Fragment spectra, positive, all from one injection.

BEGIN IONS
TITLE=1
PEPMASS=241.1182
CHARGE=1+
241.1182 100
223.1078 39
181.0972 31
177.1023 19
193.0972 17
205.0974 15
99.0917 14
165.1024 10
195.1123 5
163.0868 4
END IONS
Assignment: Ion C11H17N2O4+, likely [M+H]+ of C11H16N2O4; structure open. Estimated probability 0.84. Elutes at 0.4 min.
Chance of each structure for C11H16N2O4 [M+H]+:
- O=c1c(CCC(O)O)nc(O)c2n1CCCC2 (0.19)
- O=C1C=C(NCCCO)C(=O)C=C1NCCO (in silico) (0.05)
- none of these (0.76)
Annotated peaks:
- m/z 99.0917 C5H11N2+
- m/z 163.0868 C9H11N2O+ (C2H6O3 lost)
- m/z 165.1024 C9H13N2O+ (C2H4O3 lost)
- m/z 177.1023 C10H13N2O+ (CH2O2 + H2O lost)
- m/z 181.0972 C9H13N2O2+ (C2H4O2 lost)
- m/z 193.0972 C10H13N2O2+ (CH4O2 lost)
- m/z 195.1123 C10H15N2O2+ (CH2O2 lost)
- m/z 205.0974 C11H13N2O2+ (2 H2O lost)
- m/z 223.1078 C11H15N2O3+ (H2O lost)
- m/z 241.1182 C11H17N2O4+ (precursor)

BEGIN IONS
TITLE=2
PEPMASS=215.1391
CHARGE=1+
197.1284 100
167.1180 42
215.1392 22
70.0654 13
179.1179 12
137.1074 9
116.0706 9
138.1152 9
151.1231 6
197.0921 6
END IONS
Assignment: Ion C10H19N2O3+, likely [M+H]+ of C10H18N2O3; structure open. Estimated probability 0.96. Elutes at 0.4 min.
Annotated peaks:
- m/z 70.0654 C4H8N+
- m/z 116.0706 C5H10NO2+ (C5H9NO lost)
- m/z 137.1074 C8H13N2+ (C2H6O3 lost)
- m/z 151.1231 C9H15N2+ (CH2O2 + H2O lost)
- m/z 167.1180 C9H15N2O+ (CH4O2 lost)
- m/z 179.1179 C10H15N2O+ (2 H2O lost)
- m/z 197.1284 C10H17N2O2+ (H2O lost)
- m/z 215.1392 C10H19N2O3+ (precursor)

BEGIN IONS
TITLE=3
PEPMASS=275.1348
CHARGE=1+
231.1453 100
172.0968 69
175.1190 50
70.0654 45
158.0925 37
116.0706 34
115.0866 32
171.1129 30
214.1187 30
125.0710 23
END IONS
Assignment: Ion C10H19N4O5+, likely [M+H]+ of C10H18N4O5; structure open. Likely class: Carboxylic acids and derivatives. Estimated probability 0.98. Elutes at 0.4 min.
Chance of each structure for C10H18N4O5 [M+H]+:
- CC(C(=O)O)C(=O)NC(CCCNC(=N)N)C(=O)O (in silico) (0.22)
- none of these (0.78)
Annotated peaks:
- m/z 70.0654 C4H8N+
- m/z 115.0866 C5H11N2O+
- m/z 116.0706 C5H10NO2+
- m/z 125.0710 C6H9N2O+
- m/z 158.0925 C6H12N3O2+
- m/z 171.1129 C8H15N2O2+
- m/z 172.0968 C8H14NO3+
- m/z 175.1190 C6H15N4O2+
- m/z 214.1187 C9H16N3O3+ (CH3NO2 lost)
- m/z 231.1453 C9H19N4O3+ (CO2 lost)

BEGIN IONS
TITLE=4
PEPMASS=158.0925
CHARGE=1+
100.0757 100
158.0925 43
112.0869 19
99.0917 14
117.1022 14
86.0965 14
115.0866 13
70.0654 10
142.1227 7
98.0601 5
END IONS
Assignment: Ion formula C6H12N3O2+; adduct and structure open. Estimated probability 0.99. Co-elutes with scan 3, which gives this ion as a fragment: possibly formed in the source. Elutes at 0.4 min.
Annotated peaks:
- m/z 70.0654 C4H8N+ (C2H4N2O2 lost)
- m/z 86.0965 C5H12N+ (CN2O2 lost)
- m/z 98.0601 C5H8NO+ (CH4N2O lost)
- m/z 99.0917 C5H11N2+ (CHNO2 lost)
- m/z 100.0757 C5H10NO+ (CH2N2O lost)
- m/z 112.0869 C5H10N3+ (CH2O2 lost)
- m/z 115.0866 C5H11N2O+ (HNCO lost)
- m/z 158.0925 C6H12N3O2+ (precursor)

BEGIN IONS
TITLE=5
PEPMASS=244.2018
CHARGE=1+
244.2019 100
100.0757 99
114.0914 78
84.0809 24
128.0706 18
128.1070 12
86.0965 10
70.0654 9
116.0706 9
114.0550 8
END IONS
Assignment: Ion formula C12H26N3O2+; adduct and structure open. Likely class: Carboxylic acids and derivatives. Estimated probability 1.00. Elutes at 0.4 min.
Annotated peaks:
- m/z 70.0654 C4H8N+
- m/z 84.0809 C5H10N+
- m/z 86.0965 C5H12N+
- m/z 100.0757 C5H10NO+
- m/z 114.0550 C5H8NO2+
- m/z 114.0914 C6H12NO+
- m/z 116.0706 C5H10NO2+
- m/z 128.0706 C6H10NO2+
- m/z 128.1070 C7H14NO+
- m/z 244.2019 C12H26N3O2+ (precursor)

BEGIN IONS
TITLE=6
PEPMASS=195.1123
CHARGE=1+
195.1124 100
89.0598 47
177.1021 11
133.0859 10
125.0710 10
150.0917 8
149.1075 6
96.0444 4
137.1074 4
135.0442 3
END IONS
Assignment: Ion formula probably C10H15N2O2+. Estimated probability 0.57. Elutes at 0.4 min.
Annotated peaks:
- m/z 96.0444 C5H6NO+ (C5H9NO lost)
- m/z 125.0710 C6H9N2O+ (C4H6O lost)
- m/z 135.0442 C8H7O2+ (C2H8N2 lost)
- m/z 137.1074 C8H13N2+ (C2H2O2 lost)
- m/z 149.1075 C9H13N2+ (CH2O2 lost)
- m/z 150.0917 C9H12NO+ (CH3NO lost)
- m/z 177.1021 C10H13N2O+ (H2O lost)
- m/z 195.1124 C10H15N2O2+ (precursor)

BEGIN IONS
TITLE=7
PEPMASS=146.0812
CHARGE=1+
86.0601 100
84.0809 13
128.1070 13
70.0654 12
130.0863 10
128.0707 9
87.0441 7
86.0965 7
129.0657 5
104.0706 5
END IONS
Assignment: Ion formula C6H12NO3+; adduct and structure open. May be an in-source fragment. Estimated probability 1.00. Elutes at 0.4 min.
Annotated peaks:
- m/z 70.0654 C4H8N+ (C2H4O3 lost)
- m/z 84.0809 C5H10N+ (CH2O3 lost)
- m/z 86.0601 C4H8NO+ (C2H4O2 lost)
- m/z 87.0441 C4H7O2+ (C2H5NO lost)
- m/z 104.0706 C4H10NO2+ (C2H2O lost)
- m/z 128.0707 C6H10NO2+ (H2O lost)

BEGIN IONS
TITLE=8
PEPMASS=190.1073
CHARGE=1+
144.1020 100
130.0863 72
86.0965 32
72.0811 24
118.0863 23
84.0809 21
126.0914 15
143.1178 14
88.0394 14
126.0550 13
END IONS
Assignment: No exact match. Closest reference: 3-hydroxypentanoyl valine, CCC(O)CC(=O)NC(C(=O)O)C(C)C ([M+H]+ 218.1387), shifted by -28.0313 (-C2H4). Formula C8H15NO4, [M+H]+. The scaffold is a hypothesis. Elutes at 0.4 min.
Annotated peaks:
- m/z 72.0811 C4H10N+
- m/z 86.0965 C5H12N+
- m/z 88.0394 C3H6NO2+
- m/z 118.0863 C5H12NO2+ (C3H4O2 lost)
- m/z 126.0550 C6H8NO2+ (C2H8O2 lost)
- m/z 126.0914 C7H12NO+ (CH2O2 + H2O lost)
- m/z 130.0863 C6H12NO2+ (C2H4O2 lost)
- m/z 144.1020 C7H14NO2+ (CH2O2 lost)

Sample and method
Source: Homo sapiens
Acquired on: Q Exactive
Study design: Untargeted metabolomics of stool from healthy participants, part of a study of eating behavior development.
This injection: material: stool; method: C18 RP-UHPLC, Q Exactive, positive mode; clinical group: healthy; extract: ethanol-water (9:1)
Title: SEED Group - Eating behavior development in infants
